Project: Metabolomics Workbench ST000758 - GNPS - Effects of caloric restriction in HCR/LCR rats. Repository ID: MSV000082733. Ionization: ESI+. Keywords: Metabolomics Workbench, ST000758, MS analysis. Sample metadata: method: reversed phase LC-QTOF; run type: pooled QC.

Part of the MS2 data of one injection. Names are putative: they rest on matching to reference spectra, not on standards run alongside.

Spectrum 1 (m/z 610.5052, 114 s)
279.2330   0.13 (C18H31O2+),
389.3433   0.07 (C26H45O2+),
403.3571   0.07 (C27H47O2+),
435.3458   0.10 (C27H47O4+),
523.3643   0.05,
539.4448   0.06 (C36H59O3+ (loss of H9NO3)),
557.4576   0.42 (C36H61O4+ (loss of 2 H2O + NH3)),
575.4655   1.00 (C36H63O5+ (loss of H2O + NH3)),
593.4767   0.57 (C36H65O6+ (loss of NH3)),
610.5044   0.23 (C36H68NO6+ precursor)
Annotation?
Ion C36H68NO6+, likely [M+NH4]+ of C36H64O6; structure open. (p = 0.98)

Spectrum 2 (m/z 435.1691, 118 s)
117.0096   0.08,
135.0201   0.02 (C4H8O3P+),
147.0199   0.06 (C5H8O3P+),
159.0201   0.03 (C6H8O3P+),
165.0304   0.15 (C5H10O4P+),
183.0423   0.25,
229.0022   0.52 (C5H11O6P2+),
379.1075   0.13 (C15H25O7P2+ (loss of C4H8)),
417.1611   0.03 (C19H31O6P2+ (loss of H2O)),
435.1692   1.00 (C19H33O7P2+ precursor)
Best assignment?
Ion C19H33O7P2+, likely [M+H]+ of C19H32O7P2; structure open. (p = 0.95).
Candidates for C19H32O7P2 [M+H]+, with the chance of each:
  CC(C)(C)c1ccc(OP2OCC(CO)(COP(O)O)CO2)c(C(C)(C)C)c1 (in silico), p=0.20
  none of these, p=0.80

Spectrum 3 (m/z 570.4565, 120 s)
89.0610   0.10,
133.0862   0.19 (C6H13O3+),
177.1122   0.12 (C8H17O4+),
221.1383   0.03 (C10H21O5+),
283.1756   0.03 (C12H27O7+),
327.2018   0.04 (C14H31O8+),
371.2286   0.67 (C16H35O9+),
553.4313   0.13 (C29H61O9+ (loss of NH3)),
570.4576   1.00 (C29H64NO9+ precursor)
What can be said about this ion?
Ion C29H64NO9+, likely [M+NH4]+ of C29H60O9; structure open. (p = 0.96).
Candidates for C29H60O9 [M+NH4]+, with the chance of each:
  CCCCCCCCCCCC(C)OCCOCCOCCOCCOCCOCCOCCOCCO, p=0.23
  CCCCCCCCCCCCCOCCOCCOCCOCCOCCOCCOCCOCCO, p=0.06
  CCCCCCC(CCCCCC)OCCOCCOCCOCCOCCOCCOCCOCCO (in silico), p=0.03
  none of these, p=0.68

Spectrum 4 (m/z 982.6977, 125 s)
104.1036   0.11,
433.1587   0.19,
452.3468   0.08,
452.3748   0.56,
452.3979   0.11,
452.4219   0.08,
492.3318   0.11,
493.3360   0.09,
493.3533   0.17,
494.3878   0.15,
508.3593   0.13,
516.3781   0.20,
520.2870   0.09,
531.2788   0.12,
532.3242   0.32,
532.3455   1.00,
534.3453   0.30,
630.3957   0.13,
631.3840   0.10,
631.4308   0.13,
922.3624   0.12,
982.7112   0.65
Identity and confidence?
Unknown.

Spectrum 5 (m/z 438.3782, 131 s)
89.0606   0.16,
133.0856   0.26,
177.1107   0.07,
239.1486   1.00 (C10H23O6+),
421.3520   0.51 (C23H49O6+ (loss of NH3)),
438.3779   0.73 (C23H52NO6+ precursor)
What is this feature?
Ion C23H52NO6+, likely [M+NH4]+ of C23H48O6; structure open. (p = 0.98).
Candidates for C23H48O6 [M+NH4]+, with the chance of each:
  2-[2-[2-[2-(2-tridecoxyethoxy)ethoxy]ethoxy]ethoxy]ethanol, CCCCCCCCCCCCCOCCOCCOCCOCCOCCO, p=0.20
  CCCCCCCCCCCC(C)OCCOCCOCCOCCOCCO (in silico), p=0.08
  CC(C)CC(C)CCCC(C)CCOCCOCCOCCOCCOCCO, p=0.03
  none of these, p=0.69

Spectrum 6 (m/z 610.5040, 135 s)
277.2161   0.14 (C18H29O2+),
279.2325   0.46 (C18H31O2+),
295.1944   0.05,
295.2260   0.08 (C18H31O3+),
297.2459   0.04,
315.2490   0.07,
389.3430   0.07 (C26H45O2+),
391.3502   0.04,
403.3577   0.19 (C27H47O2+),
539.4393   0.06,
557.4580   0.39 (C36H61O4+ (loss of 2 H2O + NH3)),
575.4686   1.00 (C36H63O5+ (loss of H2O + NH3)),
593.4775   0.66 (C36H65O6+ (loss of NH3)),
610.4965   0.24
Which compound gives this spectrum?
Ion C36H68NO6+, likely [M+NH4]+ of C36H64O6; structure open. (p = 0.98)

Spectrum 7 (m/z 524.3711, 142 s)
86.0979   0.06,
104.1080   0.22 (C5H14NO+),
125.0002   0.09 (C2H6O4P+),
166.0629   0.04 (C5H13NO3P+),
184.0734   0.67 (C5H15NO4P+),
258.1104   0.07 (C8H21NO6P+),
341.3054   0.14 (C21H41O3+),
447.2870   0.06 (C23H44O6P+ (loss of C3H11NO)),
506.3596   0.77 (C26H53NO6P+ (loss of H2O)),
522.6932   0.10,
524.3693   1.00 (C26H55NO7P+ precursor)
Best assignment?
Lipid: LPC 18:0 (C26H54NO7P, [M+H]+).

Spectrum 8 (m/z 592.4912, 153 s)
279.2318   0.15 (C18H31O2+),
389.3416   0.09 (C26H45O2+),
403.3578   0.14 (C27H47O2+),
425.3451   0.05,
461.3644   0.13 (C29H49O4+),
475.3742   0.05,
521.4374   0.08 (C36H57O2+ (loss of H9NO3)),
539.4467   0.15 (C36H59O3+ (loss of 2 H2O + NH3)),
557.4550   1.00 (C36H61O4+ (loss of H2O + NH3)),
575.4676   0.75 (C36H63O5+ (loss of NH3))
What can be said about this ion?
Ion C36H66NO5+, likely [M+NH4]+ of C36H62O5; structure open. (p = 0.93)

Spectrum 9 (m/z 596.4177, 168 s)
137.0590   0.17 (C8H9O2+),
194.0653   0.04 (C6H12NO6+),
279.2318   0.05 (C18H31O2+),
403.3568   0.82 (C27H47O2+),
427.3571   0.04 (C29H47O2+),
468.3687   0.05 (C27H50NO5+),
525.4673   0.08,
543.3684   0.21 (C33H51O6+ (loss of 2 H2O + NH3)),
543.4749   0.22,
560.4735   0.04,
561.4857   0.66,
578.4874   0.04,
579.4927   0.13,
596.4161   1.00 (C33H58NO8+ precursor)
What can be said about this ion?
Ion C33H58NO8+, likely [M+NH4]+ of C33H54O8; structure open. (p = 0.98)

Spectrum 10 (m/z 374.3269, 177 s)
83.0879   0.07,
95.0869   0.09,
121.1028   0.09,
135.1181   0.13,
163.1478   0.04 (C12H19+),
177.1595   0.05,
247.2428   0.31 (C18H31+),
265.2527   1.00 (C18H33O+),
283.2633   0.22 (C18H35O2+ (loss of C3H9NO2)),
339.2908   0.97 (C21H39O3+ (loss of H2O + NH3)),
357.2995   0.94 (C21H41O4+ (loss of NH3)),
374.3278   0.29 (C21H44NO4+ precursor)
Identity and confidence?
Lipid MG 18:1 (C21H40O4, [M+NH4]+); chains and positions are not fixed. (p = 0.91)

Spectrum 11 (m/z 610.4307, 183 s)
151.0753   0.27 (C9H11O2+),
417.3716   0.75 (C28H49O2+),
441.3745   0.06 (C30H49O2+),
482.3763   0.10 (C32H50O3+•),
557.3869   0.21 (C34H53O6+ (loss of 2 H2O + NH3)),
575.4548   0.05,
593.4020   0.06 (C34H57O8+ (loss of NH3)),
593.4680   0.04,
610.4308   1.00 (C34H60NO8+ precursor)
What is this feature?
Ion C34H60NO8+, likely [M+NH4]+ of C34H56O8; structure open. (p = 0.99).
Candidates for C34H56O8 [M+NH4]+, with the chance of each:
  Cc1c(OC2OC(C(=O)O)C(O)C(O)C2O)cc2c(c1C)OC(C)(CCCC(C)CCCC(C)CCCC(C)C)CC2 (in silico), p=0.19
  none of these, p=0.81

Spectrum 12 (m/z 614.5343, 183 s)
161.1354   0.05,
171.1026   0.05 (C9H15O3+),
179.1441   0.04 (C12H19O+),
185.1174   0.07 (C10H17O3+),
245.2257   0.19 (C18H29+),
263.2372   0.32 (C18H31O+),
281.2484   1.00 (C18H33O2+),
299.2593   0.49 (C18H35O3+),
317.2681   0.74 (C18H37O4+),
437.3663   0.05,
554.2656   0.06,
561.4907   0.35 (C36H65O4+ (loss of 2 H2O + NH3)),
579.5010   0.91 (C36H67O5+ (loss of H2O + NH3)),
597.3182   0.06,
597.5114   0.61 (C36H69O6+ (loss of NH3)),
614.5342   0.36 (C36H72NO6+ precursor)
Which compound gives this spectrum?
Ion C36H72NO6+, likely [M+NH4]+ of C36H68O6; structure open. (p = 0.89)

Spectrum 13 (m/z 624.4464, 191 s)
165.0910   0.38 (C10H13O2+),
431.3884   1.00 (C29H51O2+),
607.4188   0.15 (C35H59O8+ (loss of NH3)),
624.4476   0.57 (C35H62NO8+ precursor)
What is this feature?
Ion C35H62NO8+, likely [M+NH4]+ of C35H58O8; structure open. Class: Prenol lipids. (p = 1.00).
Candidates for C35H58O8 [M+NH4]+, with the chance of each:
  Cc1c(C)c2c(c(C)c1OC1OC(C(=O)O)C(O)C(O)C1O)CCC(C)(CCCC(C)CCCC(C)CCCC(C)C)O2 (in silico), p=0.23
  none of these, p=0.77

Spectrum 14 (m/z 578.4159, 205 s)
104.1063   0.02 (C5H14NO+),
184.0730   0.10 (C5H15NO4P+),
211.1265   0.01,
301.2514   0.01 (C21H33O+),
392.3625   0.01,
406.3698   0.01 (C26H48NO2+),
428.3474   0.01,
432.3469   0.01 (C27H46NO3+),
436.3502   0.01,
450.3720   0.01 (C24H53NO4P+),
524.4495   0.01,
542.4559   0.02,
560.4050   0.08 (C30H59NO6P+ (loss of H2O)),
560.4785   0.12,
561.3684   0.01,
561.4688   0.01,
561.4877   0.01,
569.9595   0.01,
578.4169   1.00 (C30H61NO7P+ precursor)
What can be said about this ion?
lysophosphatidylcholine; LPC 22:1; C30H60NO7P; [M+H]+. Double-bond position and branching are not determined.

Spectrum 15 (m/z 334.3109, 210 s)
81.0705   0.06 (C6H9+),
83.0870   0.03,
95.0876   0.05,
109.1039   0.04,
121.1025   0.03,
123.1173   0.04 (C9H15+),
133.1009   0.04 (C10H13+),
135.1140   0.06,
137.1323   0.05 (C10H17+),
147.1131   0.04,
173.1272   0.03,
177.1673   0.02,
198.1856   0.08 (C12H24NO+),
217.1898   0.06,
224.1994   0.03,
263.2287   0.03,
278.2501   0.03,
281.2476   0.03,
291.9072   0.02,
299.2751   0.04 (C22H35+ (loss of H2O + NH3)),
317.2834   0.54 (C22H37O+ (loss of NH3)),
334.3103   1.00 (C22H40NO+ precursor)
Identity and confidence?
The ion is C22H40NO+. (p = 0.98)

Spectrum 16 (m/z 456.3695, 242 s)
127.0750   0.05 (C7H11O2+),
315.3042   0.18 (C23H39+),
317.3216   0.06 (C23H41+),
333.3152   0.37 (C23H41O+),
335.3314   0.06 (C23H43O+),
351.3255   0.56 (C23H43O2+),
361.3092   0.16 (C24H41O2+ (loss of C2H9NO3)),
379.3206   0.10 (C24H43O3+ (loss of C2H7NO2)),
395.3485   0.07,
421.3311   0.09 (C26H45O4+ (loss of H2O + NH3)),
439.3414   1.00 (C26H47O5+ (loss of NH3)),
456.3686   0.46 (C26H50NO5+ precursor)
What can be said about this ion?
Ion C26H50NO5+, likely [M+NH4]+ of C26H46O5; structure open. (p = 0.99).
Candidates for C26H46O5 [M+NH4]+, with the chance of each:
  CCCCCCCCCCCCCCCCCC=C1CC(CO)(COC(C)=O)OC1=O, p=0.46
  none of these, p=0.54

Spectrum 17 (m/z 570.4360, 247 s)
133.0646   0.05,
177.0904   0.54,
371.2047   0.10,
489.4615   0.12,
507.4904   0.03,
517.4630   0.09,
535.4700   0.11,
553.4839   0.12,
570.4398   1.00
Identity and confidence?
Not annotated.

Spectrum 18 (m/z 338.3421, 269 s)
55.0570   0.03,
57.0726   0.03,
69.0711   0.04,
81.0712   0.02,
83.0865   0.04 (C6H11+),
95.0858   0.03 (C7H11+),
97.1018   0.04 (C7H13+),
114.0912   0.02 (C6H12NO+),
121.1010   0.04 (C9H13+),
123.1171   0.02 (C9H15+),
125.0958   0.02 (C8H13O+),
128.1069   0.02 (C7H14NO+),
135.1163   0.06 (C10H15+),
149.1318   0.04 (C11H17+),
163.1477   0.03 (C12H19+),
177.1637   0.02 (C13H21+),
212.2014   0.02 (C13H26NO+),
268.2610   0.02,
282.2791   0.03,
303.3045   0.18 (C22H39+ (loss of H2O + NH3)),
321.3152   0.31 (C22H41O+ (loss of NH3)),
338.3419   1.00 (C22H44NO+ precursor)
Annotation?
[M+H]+ of FA 22:1 amide, C22H43NO; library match, given at the level the spectrum supports. The chain is known only by its carbons and double bonds.

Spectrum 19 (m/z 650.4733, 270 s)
149.0258   0.03,
184.0724   0.38 (C5H15NO4P+),
220.0817   0.06,
312.3272   0.28 (C20H42NO+),
313.1438   0.08,
313.1584   0.02,
313.3316   0.13,
327.0412   0.03,
338.3371   0.12,
339.3366   0.08,
467.4212   0.02,
523.4698   0.02 (C33H63O4+),
570.4414   0.07,
650.4811   1.00 (C34H69NO8P+ precursor)
What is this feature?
Fragments are those of a phosphatidylcholine. Mass fits PC 26:0, C34H68NO8P, as [M+H]+.

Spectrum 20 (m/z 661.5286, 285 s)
184.0732   0.52 (C5H15NO4P+),
661.5266   1.00 (C36H74N2O6P+ precursor)
What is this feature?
Fragments are those of a sphingomyelin. Mass fits SM 31:1;O2, C36H73N2O6P, as [M+H]+. Sum composition; the individual chains are not resolved.

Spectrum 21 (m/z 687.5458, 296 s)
184.0730   0.39 (C5H15NO4P+),
627.3176   0.25,
645.3270   0.20,
687.5420   1.00 (C38H76N2O6P+ precursor)
Annotation?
Fragments are those of a sphingomyelin. Mass fits SM 33:2;O2, C38H75N2O6P, as [M+H]+. Only the total of carbons and double bonds is known.

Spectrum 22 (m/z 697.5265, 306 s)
514.4599   0.21,
638.4505   0.34 (C34H66NNaO6P+ (loss of C3H9N)),
697.5253   1.00 (C37H75N2NaO6P+ precursor)
Best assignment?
Lipid SM 32:1;O2 (C37H75N2O6P, [M+Na]+); chains and positions are not fixed. (p = 0.97)

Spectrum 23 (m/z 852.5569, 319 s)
184.0739   0.13 (C5H15NO4P+),
575.5037   1.00 (C37H67O4+),
834.6013   0.43,
835.5267   0.18
Annotation?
Ion C43H83NO13P+, likely [M+NH4]+ of C43H79O13P; structure open. Class: Glycerophospholipids. (p = 0.96)

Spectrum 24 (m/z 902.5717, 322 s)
339.2891   0.04 (C21H39O3+),
625.5195   1.00,
885.5523   0.18 (C47H82O13P+ (loss of NH3)),
902.5785   0.25 (C47H85NO13P+ precursor)
What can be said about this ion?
Ion C47H85NO13P+, likely [M+NH4]+ of C47H81O13P; structure open. Class: Glycerophospholipids. (p = 1.00)

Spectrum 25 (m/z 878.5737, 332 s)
184.0742   0.10,
601.5165   0.76 (C39H69O4+),
818.5016   0.08,
818.5200   0.04 (C42H77NO12P+ (loss of C3H8O)),
861.5475   0.17 (C45H82O13P+ (loss of NH3)),
878.5666   1.00 (C45H85NO13P+ precursor)
What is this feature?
Fragments are those of a phosphatidylinositol. Mass fits PI 36:3, C45H81O13P, as [M+NH4]+.
